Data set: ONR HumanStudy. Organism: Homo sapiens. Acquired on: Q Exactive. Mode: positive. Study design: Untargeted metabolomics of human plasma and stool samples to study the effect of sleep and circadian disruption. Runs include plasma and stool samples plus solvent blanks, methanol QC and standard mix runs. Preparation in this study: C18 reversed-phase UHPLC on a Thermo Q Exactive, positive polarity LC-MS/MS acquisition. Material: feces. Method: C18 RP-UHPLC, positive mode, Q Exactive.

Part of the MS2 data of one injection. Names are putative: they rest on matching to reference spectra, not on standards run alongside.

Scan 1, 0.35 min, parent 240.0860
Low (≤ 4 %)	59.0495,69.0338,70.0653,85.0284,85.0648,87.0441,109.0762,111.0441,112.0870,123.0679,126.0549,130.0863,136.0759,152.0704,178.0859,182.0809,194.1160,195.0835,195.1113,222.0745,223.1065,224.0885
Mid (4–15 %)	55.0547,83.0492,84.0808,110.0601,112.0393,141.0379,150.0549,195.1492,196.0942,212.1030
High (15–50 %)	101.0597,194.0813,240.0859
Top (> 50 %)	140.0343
Likely formula C11H13NO5 ([M+H]+, ion C11H14NO5+). Likely class: Pyridines and derivatives. (p = 0.96).
Peak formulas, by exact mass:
  m/z 55.0547 C4H7+
  m/z 83.0492 C5H7O+
  m/z 84.0808 C5H10N+
  m/z 101.0597 C5H9O2+
  m/z 110.0601 C6H8NO+
  m/z 112.0393 C5H6NO2+
  m/z 140.0343 C6H6NO3+
  m/z 150.0549 C8H8NO2+ (loss of C3H6O3)
  m/z 194.0813 C10H12NO3+ (loss of CH2O2)
  m/z 240.0859 C11H14NO5+ (precursor)

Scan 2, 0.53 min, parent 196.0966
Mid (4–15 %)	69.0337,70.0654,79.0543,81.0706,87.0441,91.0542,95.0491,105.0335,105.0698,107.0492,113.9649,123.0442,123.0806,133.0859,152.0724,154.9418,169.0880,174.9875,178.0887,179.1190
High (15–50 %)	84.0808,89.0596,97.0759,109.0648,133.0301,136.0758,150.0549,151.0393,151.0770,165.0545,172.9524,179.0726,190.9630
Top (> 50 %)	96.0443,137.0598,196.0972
The ion is C10H14NO3+. (p = 0.99).
Peak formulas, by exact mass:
  m/z 69.0337 C4H5O+
  m/z 70.0654 C4H8N+
  m/z 79.0543 C6H7+
  m/z 81.0706 C6H9+
  m/z 84.0808 C5H10N+
  m/z 87.0441 C4H7O2+
  m/z 89.0596 C4H9O2+
  m/z 91.0542 C7H7+
  m/z 95.0491 C6H7O+
  m/z 96.0443 C5H6NO+
  m/z 105.0335 C7H5O+ (loss of C3H9NO2)
  m/z 105.0698 C8H9+ (loss of C2H5NO3)
  m/z 107.0492 C7H7O+ (loss of C3H7NO2)
  m/z 109.0648 C7H9O+ (loss of C3H5NO2)
  m/z 123.0442 C7H7O2+ (loss of C3H7NO)
  m/z 123.0806 C8H11O+ (loss of C2H3NO2)
  m/z 136.0758 C8H10NO+ (loss of C2H4O2)
  m/z 137.0598 C8H9O2+ (loss of C2H5NO)
  m/z 150.0549 C8H8NO2+ (loss of C2H6O)
  m/z 151.0393 C8H7O3+ (loss of C2H7N)
  m/z 165.0545 C9H9O3+ (loss of CH5N)
  m/z 196.0972 C10H14NO3+ (precursor)
Ranked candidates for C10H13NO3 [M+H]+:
  N-Acetyldopamine, CC(=O)NCCc1ccc(O)c(O)c1: 13%
  CC(=O)NCCC1=CC(=O)C(=O)CC1 (in silico): 3%
  CC(=O)NCC=C1C=C(O)C(=O)CC1 (in silico): 3%
  something else: 81%

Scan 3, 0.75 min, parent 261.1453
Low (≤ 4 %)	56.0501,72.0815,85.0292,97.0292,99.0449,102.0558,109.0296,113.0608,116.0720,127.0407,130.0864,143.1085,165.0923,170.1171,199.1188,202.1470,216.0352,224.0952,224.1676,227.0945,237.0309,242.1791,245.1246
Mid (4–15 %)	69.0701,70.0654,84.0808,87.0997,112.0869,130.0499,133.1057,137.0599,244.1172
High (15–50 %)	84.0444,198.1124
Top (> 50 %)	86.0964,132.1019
C11H20N2O5, [M+H]+: gamma-Glutamylleucine or an isomer (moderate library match). CC(C)CC(NC(=O)CCC(N)C(=O)O)C(=O)O.
Peak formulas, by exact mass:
  m/z 56.0501 C3H6N+
  m/z 84.0444 C4H6NO+
  m/z 86.0964 C5H12N+
  m/z 102.0558 C4H8NO2+
  m/z 130.0499 C5H8NO3+
  m/z 132.1019 C6H14NO2+
  m/z 170.1171 C9H16NO2+ (loss of C2H5NO3)
  m/z 198.1124 C10H16NO3+ (loss of CH5NO2)
  m/z 244.1172 C11H18NO5+ (loss of NH3)

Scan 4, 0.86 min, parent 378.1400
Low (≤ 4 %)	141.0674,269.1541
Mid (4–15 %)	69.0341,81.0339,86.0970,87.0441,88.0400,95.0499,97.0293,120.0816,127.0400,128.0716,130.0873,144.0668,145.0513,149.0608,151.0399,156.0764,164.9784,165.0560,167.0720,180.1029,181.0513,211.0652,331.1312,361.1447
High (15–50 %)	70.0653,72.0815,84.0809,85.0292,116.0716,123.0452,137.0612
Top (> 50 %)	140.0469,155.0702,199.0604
The ion is C15H24NO10+. Likely class: Tannins. (p = 1.00).
Peak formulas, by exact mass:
  m/z 69.0341 C4H5O+
  m/z 81.0339 C5H5O+
  m/z 85.0292 C4H5O2+
  m/z 87.0441 C4H7O2+
  m/z 95.0499 C6H7O+
  m/z 97.0293 C5H5O2+
  m/z 127.0400 C6H7O3+
  m/z 140.0469 C7H8O3+•
  m/z 149.0608 C9H9O2+
  m/z 151.0399 C8H7O3+
  m/z 155.0702 C8H11O3+
  m/z 180.1029 C10H14NO2+
  m/z 199.0604 C9H11O5+

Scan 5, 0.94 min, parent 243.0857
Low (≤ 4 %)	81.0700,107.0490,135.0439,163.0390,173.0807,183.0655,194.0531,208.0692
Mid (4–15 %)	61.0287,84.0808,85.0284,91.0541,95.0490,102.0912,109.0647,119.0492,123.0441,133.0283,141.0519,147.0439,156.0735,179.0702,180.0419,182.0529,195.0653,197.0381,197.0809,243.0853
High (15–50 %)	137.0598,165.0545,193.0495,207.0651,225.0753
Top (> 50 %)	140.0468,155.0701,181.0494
Likely formula C11H14O6 ([M+H]+, ion C11H15O6+). (p = 0.98).
Peak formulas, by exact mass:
  m/z 61.0287 C2H5O2+
  m/z 85.0284 C4H5O2+
  m/z 91.0541 C7H7+
  m/z 95.0490 C6H7O+
  m/z 109.0647 C7H9O+
  m/z 119.0492 C8H7O+
  m/z 123.0441 C7H7O2+
  m/z 133.0283 C8H5O2+
  m/z 137.0598 C8H9O2+
  m/z 140.0468 C7H8O3+•
  m/z 147.0439 C9H7O2+ (loss of C2H8O4)
  m/z 155.0701 C8H11O3+ (loss of C3H4O3)
  m/z 165.0545 C9H9O3+ (loss of C2H6O3)
  m/z 179.0702 C10H11O3+ (loss of CH2O2 + H2O)
  m/z 181.0494 C9H9O4+ (loss of C2H6O2)
  m/z 193.0495 C10H9O4+ (loss of CH6O2)
  m/z 195.0653 C10H11O4+ (loss of CH4O2)
  m/z 197.0809 C10H13O4+ (loss of CH2O2)
  m/z 207.0651 C11H11O4+ (loss of 2 H2O)
  m/z 225.0753 C11H13O5+ (loss of H2O)
  m/z 243.0853 C11H15O6+ (precursor)
Ranked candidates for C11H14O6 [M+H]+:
  2,3-dihydroxy-1-(4-hydroxy-3,5-dimethoxyphenyl)propan-1-one, COc1cc(C(=O)C(O)CO)cc(OC)c1O: 48%
  methyl 2-hydroxy-2-(4-hydroxy-3,5-dimethoxyphenyl)acetate, COC(=O)C(O)c1cc(OC)c(O)c(OC)c1: 4%
  something else: 48%

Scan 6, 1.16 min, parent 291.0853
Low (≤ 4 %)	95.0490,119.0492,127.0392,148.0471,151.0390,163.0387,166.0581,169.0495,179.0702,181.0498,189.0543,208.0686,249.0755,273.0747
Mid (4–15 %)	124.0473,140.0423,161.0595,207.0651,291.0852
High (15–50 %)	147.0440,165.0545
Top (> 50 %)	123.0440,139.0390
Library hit: epicatechin; C15H14O6; [M+H]+; Oc1cc(O)c2c(c1)OC(c1ccc(O)c(O)c1)C(O)C2. The isomer 3`,4,4`,5,7-Pentahydroxyflavan (Oc1cc(O)c2c(c1)OC(c1ccc(O)c(O)c1)CC2O) fits about as well. (Phenylpropanoids and polyketides / Flavonoids).
Peak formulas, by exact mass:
  m/z 95.0490 C6H7O+
  m/z 119.0492 C8H7O+
  m/z 123.0440 C7H7O2+
  m/z 127.0392 C6H7O3+
  m/z 139.0390 C7H7O3+
  m/z 147.0440 C9H7O2+
  m/z 151.0390 C8H7O3+
  m/z 161.0595 C10H9O2+
  m/z 163.0387 C9H7O3+
  m/z 165.0545 C9H9O3+
  m/z 169.0495 C8H9O4+
  m/z 179.0702 C10H11O3+
  m/z 181.0498 C9H9O4+
  m/z 189.0543 C11H9O3+
  m/z 207.0651 C11H11O4+ (loss of C4H4O2)
  m/z 291.0852 C15H15O6+ (precursor)

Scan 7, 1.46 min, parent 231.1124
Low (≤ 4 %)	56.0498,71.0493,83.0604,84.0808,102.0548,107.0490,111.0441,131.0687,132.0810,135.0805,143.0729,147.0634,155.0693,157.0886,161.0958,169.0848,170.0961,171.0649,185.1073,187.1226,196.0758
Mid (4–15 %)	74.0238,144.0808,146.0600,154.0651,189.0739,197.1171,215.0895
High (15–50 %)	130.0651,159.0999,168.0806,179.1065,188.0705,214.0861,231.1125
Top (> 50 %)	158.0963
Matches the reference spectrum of Tetrahydroharman-3-carboxylic acid. Formula C13H14N2O2, ion [M+H]+, structure CC1NC(C(=O)O)Cc2c1[nH]c1ccccc21. Compound class: Alkaloids and derivatives > Harmala alkaloids.
Peak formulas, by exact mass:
  m/z 56.0498 C3H6N+
  m/z 74.0238 C2H4NO2+
  m/z 102.0548 C4H8NO2+
  m/z 130.0651 C9H8N+ indolylmethyl (quinolinium)
  m/z 132.0810 C9H10N+ (loss of C4H5NO2)
  m/z 144.0808 C10H10N+ (loss of C3H5NO2)
  m/z 146.0600 C9H8NO+ (loss of C4H7NO)
  m/z 154.0651 C11H8N+ (loss of C2H7NO2)
  m/z 158.0963 C11H12N+ (loss of C2H3NO2)
  m/z 168.0806 C12H10N+ (loss of CH5NO2)
  m/z 170.0961 C12H12N+ (loss of CH3NO2)
  m/z 185.1073 C12H13N2+ (loss of CH2O2)
  m/z 187.1226 C12H15N2+ (loss of CO2)
  m/z 188.0705 C11H10NO2+ (loss of C2H5N)
  m/z 196.0758 C13H10NO+ (loss of H2O + NH3)
  m/z 214.0861 C13H12NO2+ (loss of NH3)
  m/z 231.1125 C13H15N2O2+ (precursor)

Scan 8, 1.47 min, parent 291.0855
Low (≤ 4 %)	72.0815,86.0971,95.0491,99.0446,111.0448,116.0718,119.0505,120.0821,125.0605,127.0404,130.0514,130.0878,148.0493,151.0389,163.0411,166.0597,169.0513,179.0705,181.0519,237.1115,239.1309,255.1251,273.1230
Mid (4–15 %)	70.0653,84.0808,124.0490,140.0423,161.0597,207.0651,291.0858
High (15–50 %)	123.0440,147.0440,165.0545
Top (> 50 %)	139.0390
Level 2: epicatechin | C15H14O6 | [M+H]+ | OC1Cc2c(O)cc(O)cc2OC1c1ccc(O)c(O)c1 The isomer 3`,4,4`,5,7-Pentahydroxyflavan (Oc1cc(O)c2c(c1)OC(c1ccc(O)c(O)c1)CC2O) fits about as well. (Phenylpropanoids and polyketides > Flavonoids).
Peak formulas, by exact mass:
  m/z 95.0491 C6H7O+
  m/z 123.0440 C7H7O2+
  m/z 139.0390 C7H7O3+
  m/z 147.0440 C9H7O2+
  m/z 151.0389 C8H7O3+
  m/z 161.0597 C10H9O2+
  m/z 165.0545 C9H9O3+
  m/z 179.0705 C10H11O3+
  m/z 207.0651 C11H11O4+ (loss of C4H4O2)
  m/z 291.0858 C15H15O6+ (precursor)

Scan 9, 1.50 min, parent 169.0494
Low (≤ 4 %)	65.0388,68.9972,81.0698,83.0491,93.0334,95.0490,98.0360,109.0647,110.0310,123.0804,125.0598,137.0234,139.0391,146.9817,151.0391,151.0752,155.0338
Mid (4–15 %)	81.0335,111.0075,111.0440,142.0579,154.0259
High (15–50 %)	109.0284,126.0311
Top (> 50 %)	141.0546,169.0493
The ion is C8H9O4+. (p = 1.00).
Peak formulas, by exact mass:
  m/z 81.0335 C5H5O+ (loss of C3H4O3)
  m/z 109.0284 C6H5O2+ (loss of C2H4O2)
  m/z 111.0075 C5H3O3+ (loss of C3H6O)
  m/z 111.0440 C6H7O2+ (loss of C2H2O2)
  m/z 126.0311 C6H6O3+•
  m/z 141.0546 C7H9O3+ (loss of CO)
  m/z 169.0493 C8H9O4+ (precursor)

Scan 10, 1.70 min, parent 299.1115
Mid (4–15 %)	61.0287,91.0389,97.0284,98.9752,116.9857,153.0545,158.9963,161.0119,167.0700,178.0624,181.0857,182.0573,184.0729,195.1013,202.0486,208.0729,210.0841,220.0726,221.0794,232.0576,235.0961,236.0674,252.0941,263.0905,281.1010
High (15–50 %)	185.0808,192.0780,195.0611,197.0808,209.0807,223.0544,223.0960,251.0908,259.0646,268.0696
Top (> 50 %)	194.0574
The ion is C14H19O7+. (p = 0.98).
Peak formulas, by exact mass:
  m/z 61.0287 C2H5O2+
  m/z 91.0389 C3H7O3+
  m/z 97.0284 C5H5O2+
  m/z 153.0545 C8H9O3+
  m/z 167.0700 C9H11O3+
  m/z 178.0624 C10H10O3+•
  m/z 181.0857 C10H13O3+
  m/z 185.0808 C9H13O4+
  m/z 192.0780 C11H12O3+•
  m/z 194.0574 C10H10O4+•
  m/z 195.1013 C11H15O3+
  m/z 197.0808 C10H13O4+
  m/z 208.0729 C11H12O4+•
  m/z 209.0807 C11H13O4+ (loss of C3H6O3)
  m/z 220.0726 C12H12O4+•
  m/z 221.0794 C12H13O4+ (loss of C2H6O3)
  m/z 223.0960 C12H15O4+ (loss of C2H4O3)
  m/z 235.0961 C13H15O4+ (loss of CH2O2 + H2O)
  m/z 236.0674 C12H12O5+•
  m/z 251.0908 C13H15O5+ (loss of CH4O2)
  m/z 263.0905 C14H15O5+ (loss of 2 H2O)
  m/z 281.1010 C14H17O6+ (loss of H2O)

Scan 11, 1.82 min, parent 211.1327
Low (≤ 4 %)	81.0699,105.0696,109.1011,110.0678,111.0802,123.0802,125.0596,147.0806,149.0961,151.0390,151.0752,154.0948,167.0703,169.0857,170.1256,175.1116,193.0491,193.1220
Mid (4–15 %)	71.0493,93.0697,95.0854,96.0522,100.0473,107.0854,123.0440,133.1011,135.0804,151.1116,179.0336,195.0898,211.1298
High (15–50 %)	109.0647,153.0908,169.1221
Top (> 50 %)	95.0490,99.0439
The ion is C12H19O3+. (p = 1.00).
Peak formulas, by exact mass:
  m/z 71.0493 C4H7O+
  m/z 93.0697 C7H9+
  m/z 95.0490 C6H7O+
  m/z 95.0854 C7H11+
  m/z 99.0439 C5H7O2+
  m/z 107.0854 C8H11+
  m/z 109.0647 C7H9O+
  m/z 123.0440 C7H7O2+ (loss of C5H12O)
  m/z 133.1011 C10H13+ (loss of C2H6O3)
  m/z 135.0804 C9H11O+ (loss of C3H8O2)
  m/z 151.1116 C10H15O+ (loss of C2H4O2)
  m/z 153.0908 C9H13O2+ (loss of C3H6O)
  m/z 169.1221 C10H17O2+ (loss of C2H2O)

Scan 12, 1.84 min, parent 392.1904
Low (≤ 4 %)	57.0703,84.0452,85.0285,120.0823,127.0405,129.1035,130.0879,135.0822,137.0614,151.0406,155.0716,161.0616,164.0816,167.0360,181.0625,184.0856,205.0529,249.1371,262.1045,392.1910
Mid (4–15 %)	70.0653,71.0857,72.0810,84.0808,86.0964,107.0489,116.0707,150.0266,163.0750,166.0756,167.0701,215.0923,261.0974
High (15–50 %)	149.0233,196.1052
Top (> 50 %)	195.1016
Likely formula C17H26O9 ([M+NH4]+, ion C17H30NO9+). (p = 0.97).
Peak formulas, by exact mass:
  m/z 71.0857 C5H11+
  m/z 107.0489 C7H7O+
  m/z 149.0233 C8H5O3+
  m/z 163.0750 C10H11O2+
  m/z 167.0701 C9H11O3+
  m/z 195.1016 C11H15O3+
  m/z 215.0923 C10H15O5+
  m/z 261.0974 C11H17O7+
  m/z 392.1910 C17H30NO9+ (precursor)
Ranked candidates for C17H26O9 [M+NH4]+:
  CCC(O)c1cc(OC)c(OC2OC(CO)C(O)C(O)C2O)c(OC)c1: 26%
  something else: 74%

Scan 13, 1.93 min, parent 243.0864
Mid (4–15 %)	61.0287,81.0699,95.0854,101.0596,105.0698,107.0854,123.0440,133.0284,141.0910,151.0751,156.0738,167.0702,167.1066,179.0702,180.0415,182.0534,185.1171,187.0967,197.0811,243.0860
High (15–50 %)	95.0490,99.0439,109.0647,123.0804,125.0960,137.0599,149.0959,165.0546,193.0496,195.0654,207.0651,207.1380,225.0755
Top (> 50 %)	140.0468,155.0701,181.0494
The ion is C11H15O6+. (p = 1.00).
Peak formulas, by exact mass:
  m/z 61.0287 C2H5O2+
  m/z 81.0699 C6H9+
  m/z 95.0490 C6H7O+
  m/z 95.0854 C7H11+
  m/z 99.0439 C5H7O2+
  m/z 101.0596 C5H9O2+
  m/z 105.0698 C8H9+
  m/z 107.0854 C8H11+
  m/z 109.0647 C7H9O+
  m/z 123.0440 C7H7O2+
  m/z 123.0804 C8H11O+
  m/z 133.0284 C8H5O2+
  m/z 137.0599 C8H9O2+
  m/z 140.0468 C7H8O3+•
  m/z 141.0910 C8H13O2+
  m/z 151.0751 C9H11O2+ (loss of C2H4O4)
  m/z 155.0701 C8H11O3+ (loss of C3H4O3)
  m/z 165.0546 C9H9O3+ (loss of C2H6O3)
  m/z 167.0702 C9H11O3+ (loss of C2H4O3)
  m/z 179.0702 C10H11O3+ (loss of CH2O2 + H2O)
  m/z 181.0494 C9H9O4+ (loss of C2H6O2)
  m/z 187.0967 C9H15O4+ (loss of C2O2)
  m/z 193.0496 C10H9O4+ (loss of CH6O2)
  m/z 195.0654 C10H11O4+ (loss of CH4O2)
  m/z 197.0811 C10H13O4+ (loss of CH2O2)
  m/z 207.0651 C11H11O4+ (loss of 2 H2O)
  m/z 225.0755 C11H13O5+ (loss of H2O)
  m/z 243.0860 C11H15O6+ (precursor)

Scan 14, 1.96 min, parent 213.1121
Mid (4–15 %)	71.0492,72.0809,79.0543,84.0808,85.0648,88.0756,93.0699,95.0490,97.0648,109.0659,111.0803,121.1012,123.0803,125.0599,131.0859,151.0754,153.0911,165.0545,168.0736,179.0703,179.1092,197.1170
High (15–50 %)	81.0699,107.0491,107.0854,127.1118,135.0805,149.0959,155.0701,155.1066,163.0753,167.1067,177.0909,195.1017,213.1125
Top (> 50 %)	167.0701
Formula only (level 4): ion C11H17O4+; adduct uncertain.
Peak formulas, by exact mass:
  m/z 71.0492 C4H7O+
  m/z 79.0543 C6H7+
  m/z 81.0699 C6H9+
  m/z 85.0648 C5H9O+
  m/z 93.0699 C7H9+
  m/z 95.0490 C6H7O+
  m/z 97.0648 C6H9O+
  m/z 107.0491 C7H7O+
  m/z 107.0854 C8H11+
  m/z 111.0803 C7H11O+
  m/z 121.1012 C9H13+ (loss of C2H4O4)
  m/z 123.0803 C8H11O+ (loss of C3H6O3)
  m/z 125.0599 C7H9O2+ (loss of C4H8O2)
  m/z 127.1118 C8H15O+ (loss of C3H2O3)
  m/z 131.0859 C10H11+ (loss of CH6O4)
  m/z 135.0805 C9H11O+ (loss of C2H6O3)
  m/z 149.0959 C10H13O+ (loss of CH2O2 + H2O)
  m/z 151.0754 C9H11O2+ (loss of C2H6O2)
  m/z 153.0911 C9H13O2+ (loss of C2H4O2)
  m/z 155.0701 C8H11O3+ (loss of C3H6O)
  m/z 155.1066 C9H15O2+ (loss of C2H2O2)
  m/z 163.0753 C10H11O2+ (loss of CH6O2)
  m/z 165.0545 C9H9O3+ (loss of C2H8O)
  m/z 167.0701 C9H11O3+ (loss of C2H6O)
  m/z 167.1067 C10H15O2+ (loss of CH2O2)
  m/z 177.0909 C11H13O2+ (loss of 2 H2O)
  m/z 179.0703 C10H11O3+ (loss of CH6O)
  m/z 195.1017 C11H15O3+ (loss of H2O)
  m/z 213.1125 C11H17O4+ (precursor)

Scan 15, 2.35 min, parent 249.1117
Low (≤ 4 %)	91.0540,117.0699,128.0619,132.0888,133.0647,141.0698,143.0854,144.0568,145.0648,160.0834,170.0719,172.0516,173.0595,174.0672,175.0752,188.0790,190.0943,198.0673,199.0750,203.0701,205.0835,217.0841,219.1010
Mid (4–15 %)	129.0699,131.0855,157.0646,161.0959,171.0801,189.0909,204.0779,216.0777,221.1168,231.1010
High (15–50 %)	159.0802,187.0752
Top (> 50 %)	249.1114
The ion is C14H17O4+. (p = 1.00).
Peak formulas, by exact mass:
  m/z 91.0540 C7H7+
  m/z 117.0699 C9H9+
  m/z 129.0699 C10H9+
  m/z 131.0855 C10H11+
  m/z 133.0647 C9H9O+
  m/z 141.0698 C11H9+
  m/z 143.0854 C11H11+
  m/z 144.0568 C10H8O+•
  m/z 145.0648 C10H9O+
  m/z 157.0646 C11H9O+ (loss of C3H8O3)
  m/z 159.0802 C11H11O+ (loss of C3H6O3)
  m/z 161.0959 C11H13O+ (loss of C3H4O3)
  m/z 170.0719 C12H10O+•
  m/z 171.0801 C12H11O+ (loss of C2H6O3)
  m/z 173.0595 C11H9O2+ (loss of C3H8O2)
  m/z 175.0752 C11H11O2+ (loss of C3H6O2)
  m/z 187.0752 C12H11O2+ (loss of C2H6O2)
  m/z 189.0909 C12H13O2+ (loss of C2H4O2)
  m/z 199.0750 C13H11O2+ (loss of CH6O2)
  m/z 203.0701 C12H11O3+ (loss of C2H6O)
  m/z 204.0779 C12H12O3+•
  m/z 216.0777 C13H12O3+•
  m/z 219.1010 C13H15O3+ (loss of CH2O)
  m/z 221.1168 C13H17O3+ (loss of CO)
  m/z 231.1010 C14H15O3+ (loss of H2O)
  m/z 249.1114 C14H17O4+ (precursor)

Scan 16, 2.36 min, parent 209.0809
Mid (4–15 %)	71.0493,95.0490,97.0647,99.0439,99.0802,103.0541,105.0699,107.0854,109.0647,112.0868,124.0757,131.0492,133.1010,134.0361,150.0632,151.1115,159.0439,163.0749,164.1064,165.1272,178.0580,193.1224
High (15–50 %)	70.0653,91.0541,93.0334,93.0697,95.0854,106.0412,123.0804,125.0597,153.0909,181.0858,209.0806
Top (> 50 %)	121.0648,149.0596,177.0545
Precursor ion composition C11H13O4+; no structure assigned.
Peak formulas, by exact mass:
  m/z 71.0493 C4H7O+
  m/z 91.0541 C7H7+
  m/z 93.0334 C6H5O+
  m/z 93.0697 C7H9+
  m/z 95.0490 C6H7O+
  m/z 95.0854 C7H11+
  m/z 97.0647 C6H9O+
  m/z 99.0439 C5H7O2+
  m/z 103.0541 C8H7+
  m/z 105.0699 C8H9+
  m/z 106.0412 C7H6O+•
  m/z 107.0854 C8H11+
  m/z 109.0647 C7H9O+
  m/z 121.0648 C8H9O+ (loss of C3H4O3)
  m/z 123.0804 C8H11O+ (loss of C3H2O3)
  m/z 125.0597 C7H9O2+ (loss of C4H4O2)
  m/z 131.0492 C9H7O+ (loss of C2H6O3)
  m/z 149.0596 C9H9O2+ (loss of C2H4O2)
  m/z 153.0909 C9H13O2+ (loss of C2O2)
  m/z 159.0439 C10H7O2+ (loss of CH6O2)
  m/z 163.0749 C10H11O2+ (loss of CH2O2)
  m/z 177.0545 C10H9O3+ (loss of CH4O)
  m/z 181.0858 C10H13O3+ (loss of CO)
  m/z 209.0806 C11H13O4+ (precursor)

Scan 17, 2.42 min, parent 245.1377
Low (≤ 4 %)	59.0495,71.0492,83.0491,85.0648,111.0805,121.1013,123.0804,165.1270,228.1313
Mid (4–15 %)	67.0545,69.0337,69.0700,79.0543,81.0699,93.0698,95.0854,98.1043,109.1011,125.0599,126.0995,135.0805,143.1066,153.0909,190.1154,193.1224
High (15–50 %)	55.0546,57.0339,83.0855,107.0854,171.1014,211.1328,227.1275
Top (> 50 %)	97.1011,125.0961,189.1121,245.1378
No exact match. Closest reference: MG 9:1;O2 ([M+H]+ 263.1489), shifted by -18.0106 (-H2O). Ion formula C12H21O5+. The formula is firmer than the structure.
Peak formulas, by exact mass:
  m/z 55.0546 C4H7+
  m/z 57.0339 C3H5O+
  m/z 67.0545 C5H7+
  m/z 69.0337 C4H5O+
  m/z 69.0700 C5H9+
  m/z 71.0492 C4H7O+
  m/z 79.0543 C6H7+
  m/z 81.0699 C6H9+
  m/z 83.0491 C5H7O+
  m/z 83.0855 C6H11+
  m/z 93.0698 C7H9+
  m/z 95.0854 C7H11+
  m/z 97.1011 C7H13+
  m/z 107.0854 C8H11+
  m/z 109.1011 C8H13+
  m/z 111.0805 C7H11O+
  m/z 135.0805 C9H11O+
  m/z 143.1066 C8H15O2+
  m/z 153.0909 C9H13O2+ (loss of C3H8O3)
  m/z 171.1014 C9H15O3+ (loss of C3H6O2)
  m/z 189.1121 C9H17O4+ (loss of C3H4O)
  m/z 227.1275 C12H19O4+ (loss of H2O)
  m/z 245.1378 C12H21O5+ (precursor)

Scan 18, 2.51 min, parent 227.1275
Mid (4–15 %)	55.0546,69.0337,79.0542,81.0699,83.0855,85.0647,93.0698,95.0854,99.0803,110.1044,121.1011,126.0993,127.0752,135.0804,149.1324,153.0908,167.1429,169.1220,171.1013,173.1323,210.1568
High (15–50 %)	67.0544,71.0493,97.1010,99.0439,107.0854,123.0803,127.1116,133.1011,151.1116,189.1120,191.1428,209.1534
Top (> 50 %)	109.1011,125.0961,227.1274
The ion is C12H19O4+. (p = 1.00).
Peak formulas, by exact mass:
  m/z 55.0546 C4H7+
  m/z 67.0544 C5H7+
  m/z 69.0337 C4H5O+
  m/z 71.0493 C4H7O+
  m/z 79.0542 C6H7+
  m/z 81.0699 C6H9+
  m/z 83.0855 C6H11+
  m/z 85.0647 C5H9O+
  m/z 93.0698 C7H9+
  m/z 95.0854 C7H11+
  m/z 97.1010 C7H13+
  m/z 99.0439 C5H7O2+
  m/z 99.0803 C6H11O+
  m/z 107.0854 C8H11+
  m/z 109.1011 C8H13+
  m/z 121.1011 C9H13+
  m/z 123.0803 C8H11O+
  m/z 127.0752 C7H11O2+
  m/z 127.1116 C8H15O+
  m/z 133.1011 C10H13+ (loss of C2H6O4)
  m/z 135.0804 C9H11O+ (loss of C3H8O3)
  m/z 149.1324 C11H17+ (loss of CH2O4)
  m/z 151.1116 C10H15O+ (loss of C2H4O3)
  m/z 153.0908 C9H13O2+ (loss of C3H6O2)
  m/z 169.1220 C10H17O2+ (loss of C2H2O2)
  m/z 171.1013 C9H15O3+ (loss of C3H4O)
  m/z 189.1120 C9H17O4+ (loss of C3H2)
  m/z 227.1274 C12H19O4+ (precursor)
